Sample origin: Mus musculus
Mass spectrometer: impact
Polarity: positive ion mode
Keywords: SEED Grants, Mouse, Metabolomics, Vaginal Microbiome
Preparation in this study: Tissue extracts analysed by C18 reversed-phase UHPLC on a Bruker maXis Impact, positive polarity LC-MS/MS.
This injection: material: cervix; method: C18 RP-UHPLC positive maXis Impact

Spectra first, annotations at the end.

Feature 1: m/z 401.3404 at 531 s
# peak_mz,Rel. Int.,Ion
95.086,211,C7H11+
109.102,146,C8H13+
121.103,76,
135.080,73,
135.117,110,C10H15+
145.102,93,C11H13+
147.118,98,C11H15+
149.098,101,
149.133,85,C11H17+
157.102,115,C12H13+
159.117,196,C12H15+
175.112,343,C12H15O+
184.073,76,
207.209,89,
271.205,70,C19H27O+
365.323,162,
383.328,283,
401.341,999,C27H45O2+ (precursor)
Feature 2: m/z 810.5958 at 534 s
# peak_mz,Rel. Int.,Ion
146.981,110,C2H5NaO4P+
184.073,999,
185.077,45,
207.999,42,C3H8NNaO6P+
605.549,41,
627.529,70,
628.534,33,
751.522,81,C41H77NaO8P+
752.527,42,
810.595,163,C44H86NNaO8P+ (precursor)
Feature 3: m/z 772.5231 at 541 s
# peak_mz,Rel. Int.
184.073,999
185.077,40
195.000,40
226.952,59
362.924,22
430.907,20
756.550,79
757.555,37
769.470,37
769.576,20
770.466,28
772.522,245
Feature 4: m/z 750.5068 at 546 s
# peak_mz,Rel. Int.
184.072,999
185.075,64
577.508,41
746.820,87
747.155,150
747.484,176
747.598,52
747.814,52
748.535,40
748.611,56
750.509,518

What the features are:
1 (401.3404): Likely formula C27H44O2 ([M+H]+, ion C27H45O2+). Likely class: Steroids and steroid derivatives.
Candidates for C27H44O2 [M+H]+, with the chance of each: 0.30 7-Oxocholesterol, CC(C)CCCC(C)C1CCC2C3C(=O)C=C4CC(O)CCC4(C)C3CCC12C; 0.05 CC(C)CCCC(C)C1CCC2C3C(C=O)=C4CC(O)CCC4(C)C3CCC12C; 0.05 alfacalcidol, C=C1C(=CC=C2CCCC3(C)C2CCC3C(C)CCCC(C)C)CC(O)CC1O; 0.60 something else
2 (810.5958): The ion is C44H86NNaO8P+. Likely class: Glycerophospholipids.
3 (772.5231): The ion is C43H76NNaO7P+. Likely class: Glycerophospholipids. This ion alone may not settle the call.
4 (750.5068): phosphatidylcholine; PC 34:6; C42H72NO8P; [M+H]+.
